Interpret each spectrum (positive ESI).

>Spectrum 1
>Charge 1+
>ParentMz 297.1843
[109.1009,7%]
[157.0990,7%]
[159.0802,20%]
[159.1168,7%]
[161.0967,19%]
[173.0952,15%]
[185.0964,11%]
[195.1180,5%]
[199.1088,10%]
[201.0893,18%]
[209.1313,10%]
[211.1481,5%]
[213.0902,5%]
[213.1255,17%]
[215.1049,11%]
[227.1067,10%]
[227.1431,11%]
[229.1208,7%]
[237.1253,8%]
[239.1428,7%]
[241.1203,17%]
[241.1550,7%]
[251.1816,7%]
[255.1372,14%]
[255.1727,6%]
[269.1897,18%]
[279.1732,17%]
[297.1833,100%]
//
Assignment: The ion is C20H25O2+. May be an in-source fragment. Retention 462 s.
Fragment ions: m/z 297.1833 C20H25O2+ (precursor); m/z 279.1732 C20H23O+ (H2O lost); m/z 269.1897 C19H25O+ (CO lost); m/z 255.1727 C18H23O+ (C2H2O lost); m/z 255.1372 C17H19O2+ (C3H6 lost); m/z 251.1816 C19H23+ (CH2O2 lost); m/z 241.1203 C16H17O2+ (C4H8 lost); m/z 239.1428 C17H19O+ (C3H6O lost); m/z 237.1253 C17H17O+ (C3H8O lost); m/z 229.1208 C15H17O2+ (C5H8 lost); m/z 227.1431 C16H19O+ (C4H6O lost); m/z 227.1067 C15H15O2+ (C5H10 lost); m/z 215.1049 C14H15O2+ (C6H10 lost); m/z 213.1255 C15H17O+ (C5H8O lost); m/z 213.0902 C14H13O2+ (C6H12 lost); m/z 211.1481 C16H19+ (C4H6O2 lost); m/z 209.1313 C16H17+ (C4H8O2 lost); m/z 201.0893 C13H13O2+ (C7H12 lost); m/z 195.1180 C15H15+; m/z 185.0964 C13H13O+; m/z 173.0952 C12H13O+; m/z 161.0967 C11H13O+; m/z 159.1168 C12H15+; m/z 159.0802 C11H11O+; m/z 157.0990 C12H13+; m/z 109.1009 C8H13+

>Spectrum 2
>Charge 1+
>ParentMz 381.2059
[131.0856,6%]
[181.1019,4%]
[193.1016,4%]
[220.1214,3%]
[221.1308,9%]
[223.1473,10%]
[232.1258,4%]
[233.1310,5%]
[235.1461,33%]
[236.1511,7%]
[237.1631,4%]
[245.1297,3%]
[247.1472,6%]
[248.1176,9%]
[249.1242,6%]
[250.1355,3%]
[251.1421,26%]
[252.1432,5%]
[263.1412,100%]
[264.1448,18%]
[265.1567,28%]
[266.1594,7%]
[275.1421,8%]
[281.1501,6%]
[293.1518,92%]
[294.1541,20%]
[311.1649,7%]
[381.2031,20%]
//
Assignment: The ion is C24H29O4+. Retention 512 s.
Fragment ions: m/z 381.2031 C24H29O4+ (precursor); m/z 311.1649 C20H23O3+ (C4H6O lost); m/z 293.1518 C20H21O2+ (C4H8O2 lost); m/z 281.1501 C19H21O2+; m/z 275.1421 C20H19O+; m/z 265.1567 C19H21O+; m/z 263.1412 C19H19O+; m/z 251.1421 C18H19O+; m/z 249.1242 C18H17O+; m/z 247.1472 C19H19+; m/z 235.1461 C18H19+; m/z 233.1310 C18H17+; m/z 223.1473 C17H19+; m/z 221.1308 C17H17+; m/z 193.1016 C15H13+; m/z 131.0856 C10H11+

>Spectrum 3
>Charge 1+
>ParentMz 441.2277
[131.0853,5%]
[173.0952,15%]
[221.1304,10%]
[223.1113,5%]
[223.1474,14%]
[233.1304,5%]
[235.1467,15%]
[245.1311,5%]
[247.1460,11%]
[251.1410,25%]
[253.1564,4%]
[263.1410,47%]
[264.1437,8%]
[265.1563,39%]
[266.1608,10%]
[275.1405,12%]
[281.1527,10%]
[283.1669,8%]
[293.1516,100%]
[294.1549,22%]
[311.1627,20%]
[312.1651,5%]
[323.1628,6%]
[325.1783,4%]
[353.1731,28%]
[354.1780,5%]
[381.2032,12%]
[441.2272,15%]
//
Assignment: The ion is C26H33O6+. Retention 511 s.
Fragment ions: m/z 441.2272 C26H33O6+ (precursor); m/z 381.2032 C24H29O4+ (C2H4O2 lost); m/z 353.1731 C22H25O4+ (C4H8O2 lost); m/z 325.1783 C21H25O3+; m/z 323.1628 C21H23O3+; m/z 311.1627 C20H23O3+; m/z 293.1516 C20H21O2+; m/z 283.1669 C19H23O2+; m/z 281.1527 C19H21O2+; m/z 275.1405 C20H19O+; m/z 265.1563 C19H21O+; m/z 263.1410 C19H19O+; m/z 253.1564 C18H21O+; m/z 251.1410 C18H19O+; m/z 247.1460 C19H19+; m/z 245.1311 C19H17+; m/z 235.1467 C18H19+; m/z 233.1304 C18H17+; m/z 223.1474 C17H19+; m/z 223.1113 C16H15O+; m/z 221.1304 C17H17+; m/z 173.0952 C12H13O+; m/z 131.0853 C10H11+

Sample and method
Mass spectrometer: Maxis II q-TOF
Preparation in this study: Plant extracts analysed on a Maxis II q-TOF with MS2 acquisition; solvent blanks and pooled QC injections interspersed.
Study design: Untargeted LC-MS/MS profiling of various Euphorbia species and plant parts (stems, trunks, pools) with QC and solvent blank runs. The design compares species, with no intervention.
Run type: pooled QC
Title: Various plant parts
